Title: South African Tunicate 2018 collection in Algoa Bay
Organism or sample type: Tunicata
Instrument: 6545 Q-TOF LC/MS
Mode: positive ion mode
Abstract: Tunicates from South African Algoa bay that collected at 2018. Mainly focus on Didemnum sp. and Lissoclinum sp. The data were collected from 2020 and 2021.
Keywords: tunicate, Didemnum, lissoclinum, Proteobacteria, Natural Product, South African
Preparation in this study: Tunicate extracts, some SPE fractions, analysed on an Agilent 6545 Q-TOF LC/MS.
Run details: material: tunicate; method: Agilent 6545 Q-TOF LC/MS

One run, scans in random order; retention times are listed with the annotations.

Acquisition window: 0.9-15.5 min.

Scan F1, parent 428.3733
vs [over 70%]: 309.279 [C20H37O2+] | s [30 to 70%]: 95.084, 103.039 [C4H7O3+] | m [10 to 30%]: 67.054 [C5H7+], 69.071 [C5H9+], 70.072, 81.070 [C6H9+], 89.058, 109.101 [C8H13+], 110.106, 119.084, 161.131, 185.116, 195.051, 214.114, 247.842, 268.887 | w [up to 10%]: 55.052, 71.087, 83.085 [C6H11+], 85.027, 107.083
The ion is C25H50NO4+. tR 3.2 min.

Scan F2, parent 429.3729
vs [over 70%]: 165.091 [C10H13O2+] | s [30 to 70%]: 57.070 [C4H9+] | m [10 to 30%]: 136.087 [C9H12O+•], 137.096 [C9H13O+], 163.109, 164.082, 177.090, 178.094, 205.123 [C13H17O2+] | w [up to 10%]: 69.072, 85.101 [C6H13+], 107.087, 110.083, 123.081 [C8H11O+], 138.089, 159.082, 159.116 [C12H15+], 174.149, 176.115, 187.108, 219.136, 241.178
The ion is C29H49O2+. tR 11.0 min.

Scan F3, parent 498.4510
vs [over 70%]: 498.451 [precursor] | s [30 to 70%]: 85.027 [C4H5O2+] | m [10 to 30%]: 129.054 [C6H9O3+], 228.199, 439.377 [C27H51O4+ (loss of C3H9N)] | w [up to 10%]: 60.081 [C3H10N+], 86.031, 87.044 [C4H7O2+], 91.038, 255.232 [C16H31O2+], 256.235, 269.159, 283.264 [C18H35O2+], 284.291, 326.971, 335.255, 427.819, 440.385, 442.804, 442.833, 453.241, 481.733
[M+H]+ of CAR 23:0, C30H59NO4 (rule-based lipid annotation). tR 7.1 min.

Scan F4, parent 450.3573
vs [over 70%]: 450.358 [precursor] | s [30 to 70%]: 85.028 [C4H5O2+], 313.272 [C19H37O3+] | m [10 to 30%]: 69.069 [C5H9+], 81.069 [C6H9+], 109.101 [C8H13+], 111.116, 137.132 [C10H17+] | w [up to 10%]: 61.084, 67.055 [C5H7+], 79.053 [C6H7+], 82.073, 135.116 [C10H15+], 147.117 [C11H15+], 149.132 [C11H17+], 161.134, 163.146, 178.069, 321.204, 332.120, 336.224, 391.281
The ion is C27H48NO4+. tR 2.3 min.

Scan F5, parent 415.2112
vs [over 70%]: 119.086 [C9H11+] | s [30 to 70%]: 89.060, 120.088 | m [10 to 30%]: 60.056, 135.081 [C9H11O+], 228.894, 262.856, 340.802, 372.830, 400.226 | w [up to 10%]: 57.070 [C4H9+], 69.033 [C4H5O+], 85.028 [C4H5O2+], 107.084, 121.092, 353.815, 358.903, 397.033
The ion is C24H31O6+. tR 14.9 min.
Possible structures for C24H30O6 [M+H]+ (probability): Austinoneol, C=C1C2(C)CC3=C(C)C4(C=CC(=O)OC4(C)C)CCC3(C)C1(C(=O)OC)C(=O)C2O 0.15; other 0.85

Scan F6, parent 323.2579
vs [over 70%]: 305.246 [C20H33O2+ (loss of H2O)], 323.258 [precursor] | s [30 to 70%]: 81.069, 95.086 [C7H11+], 97.064 [C6H9O+], 100.085, 135.116 [C10H15+], 139.112 [C9H15O+], 150.134, 306.255 [C20H34O2+•] | m [10 to 30%]: 79.057, 88.023, 91.053, 99.080 [C6H11O+], 105.069 [C8H9+], 107.084, 109.064, 111.077, 119.085 [C9H11+], 149.132 [C11H17+], 249.190, 265.216 [C17H29O2+ (loss of C3H6O)]
The ion is C20H35O3+. tR 6.8 min.

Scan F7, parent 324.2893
vs [over 70%]: 81.069 [C6H9+], 95.085 [C7H11+] | s [30 to 70%]: 55.054 [C4H7+], 57.069 [C4H9+], 67.054 [C5H7+] | m [10 to 30%]: 56.050 [C3H6N+], 58.065 [C3H8N+], 65.039 [C5H5+], 69.069 [C5H9+], 79.055 [C6H7+], 80.048, 86.063, 89.060, 91.055 [C7H7+], 93.069, 105.071, 107.085 [C8H11+], 109.101 [C8H13+], 131.081, 147.101 | w [up to 10%]: 72.043, 205.157
The ion is C20H38NO2+. tR 1.0 min.

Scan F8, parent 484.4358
vs [over 70%]: 484.434 [precursor] | s [30 to 70%]: 85.028 [C4H5O2+] | m [10 to 30%]: 271.281 | w [up to 10%]: 60.082 [C3H10N+], 71.047, 71.084, 85.100, 86.032, 89.062, 114.091 [C6H12NO+], 144.099, 149.093, 224.184, 233.186, 372.865, 425.359, 426.145, 426.363, 427.315, 429.195, 441.327, 466.212
Lipid: CAR 22:0 (C29H57NO4, [M+H]+). Branching and the place of the chain on the backbone are not determined. tR 6.6 min.

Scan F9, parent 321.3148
vs [over 70%]: 81.070 [C6H9+], 83.084 | s [30 to 70%]: 57.070 [C4H9+], 69.070 [C5H9+], 71.086 [C5H11+], 95.086 [C7H11+], 97.101 [C7H13+], 123.117 [C9H15+], 135.116 | m [10 to 30%]: 55.053 [C4H7+], 71.061, 85.065 [C5H9O+], 85.100, 93.069, 98.103, 111.116 [C8H15+], 121.098, 133.101 [C10H13+], 149.135, 191.183, 203.143, 303.301
The ion is C22H41O+. tR 8.8 min.

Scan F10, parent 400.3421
vs [over 70%]: 85.028 [C4H5O2+] | s [30 to 70%]: 400.341 [precursor] | m [10 to 30%]: 283.262 [C18H35O2+] | w [up to 10%]: 60.080, 74.032, 89.060, 103.037, 133.086, 239.237 [C16H31O+], 284.269, 316.076, 341.268 [C20H37O4+ (loss of C3H9N)], 342.272, 383.217, 385.193
Level 3: CAR 16:0 | C23H45NO4 | [M+H]+. tR 2.9 min.

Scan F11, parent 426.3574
vs [over 70%]: 85.028 [C4H5O2+], 426.358 [precursor] | m [10 to 30%]: 60.081 [C3H10N+], 71.084, 86.032, 103.038, 139.113, 255.158 [C14H23O4+], 306.343, 367.282 | w [up to 10%]: 57.071, 83.085 [C6H11+], 89.062, 188.130, 201.127 [C14H17O+], 248.244, 261.028, 297.152, 316.341, 382.804, 384.728, 388.167
acylcarnitine; CAR 18:1; C25H47NO4; [M+H]+. tR 3.4 min.

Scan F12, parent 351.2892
vs [over 70%]: 69.070 [C5H9+], 81.069 [C6H9+] | s [30 to 70%]: 55.055 [C4H7+], 57.070 [C4H9+], 67.054 [C5H7+], 93.069, 97.063, 107.083, 109.064 [C7H9O+], 132.090 | m [10 to 30%]: 57.032, 72.081, 84.055, 85.049, 95.084, 105.071, 108.092, 119.030, 119.085 [C9H11+], 123.081 [C8H11O+], 137.131, 257.210 [C15H29O3+ (loss of C7H10)]
The ion is C22H39O3+. tR 7.9 min.

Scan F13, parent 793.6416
vs [over 70%]: 184.073 [C5H15NO4P+] | s [30 to 70%]: 793.639 [precursor] | m [10 to 30%]: 185.076 | w [up to 10%]: 104.107, 186.080, 609.388
Likely formula C43H86NO8P ([M+NH4]+, ion C43H90N2O8P+). Class: Glycerophospholipids. tR 9.0 min.

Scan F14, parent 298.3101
vs [over 70%]: 298.311 [precursor] | m [10 to 30%]: 84.081 [C5H10N+] | w [up to 10%]: 57.070 [C4H9+], 58.064 [C3H8N+], 70.065 [C4H8N+], 88.075 [C4H10NO+], 102.091 [C5H12NO+], 116.048, 124.089, 165.863, 168.902, 177.078, 178.872, 180.866, 206.888, 211.869, 213.867, 215.102, 216.116, 229.107, 240.269 [C16H34N+ (loss of C3H6O)], 241.273
The ion is C19H40NO+. tR 14.7 min.

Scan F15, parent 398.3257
vs [over 70%]: 398.326 [precursor] | s [30 to 70%]: 73.028 [C3H5O2+], 83.084, 85.030 | m [10 to 30%]: 57.069 [C4H9+], 60.080, 69.070 [C5H9+], 85.100 [C6H13+], 87.041, 97.101 [C7H13+], 112.119, 133.085, 145.049 [C6H9O4+], 150.134, 195.215, 231.099, 307.997, 339.255 [C20H35O4+ (loss of C3H9N)], 341.138, 342.194, 362.772, 381.847
[M+H]+ of CAR 16:1, C23H43NO4 (rule-based lipid annotation). tR 1.6 min.

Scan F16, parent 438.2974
vs [over 70%]: 266.284 [C18H36N+] | s [30 to 70%]: 284.295 [C18H38NO+], 438.298 [precursor] | m [10 to 30%]: 285.295, 420.288 [C21H43NO5P+ (loss of H2O)], 421.290 | w [up to 10%]: 62.058, 83.085 [C6H11+], 87.044, 89.060, 95.085 [C7H11+], 121.087, 155.008, 173.025, 174.071, 198.973, 227.968, 267.286, 297.276, 364.260 [C18H39NO4P+ (loss of C3H6O2)], 379.183, 398.774
Level 3: C21H44NO6P | [M+H]+ | LPE O-16:1 or isomer. Belongs to ether lysophosphatidylethanolamine. tR 3.0 min.

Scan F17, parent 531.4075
vs [over 70%]: 105.000 [C3H5O2S+] | m [10 to 30%]: 57.070, 71.085 [C5H11+], 73.028 [C3H5O2+], 85.101 [C6H13+], 97.101 [C7H13+], 345.207 | w [up to 10%]: 55.019, 69.070, 83.085 [C6H11+], 89.007, 106.002, 111.116 [C8H15+], 112.118, 123.010, 125.006, 169.193, 178.026, 291.200, 292.198, 346.212, 531.405 [precursor]
Level 3: C30H58O5S | [M+H]+ | CCCCCCCCCCCCOC(=O)CCSCCC(=O)OCCCCCCC(O)CCCCC or isomer Branching and double-bond position are not determined by this spectrum. (Organic acids and derivatives / Carboxylic acids and derivatives). tR 10.3 min.

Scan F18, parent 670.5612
vs [over 70%]: 57.070 [C4H9+], 58.065 [C3H8N+] | s [30 to 70%]: 55.018 [C3H3O+], 71.085 [C5H11+], 85.100 [C6H13+], 100.112 [C6H14N+], 144.101 [C7H14NO2+] | m [10 to 30%]: 55.055 [C4H7+], 59.073, 60.080, 75.043 [C3H7O2+], 95.084, 97.063, 109.100, 162.114, 236.150 [C10H22NO5+], 442.362, 446.349 [C24H48NO6+], 460.367, 461.367, 670.556 [precursor] | w [up to 10%]: 447.350
[M+H]+ of DGTS 29:0, C39H75NO7 (rule-based lipid annotation). tR 8.7 min.
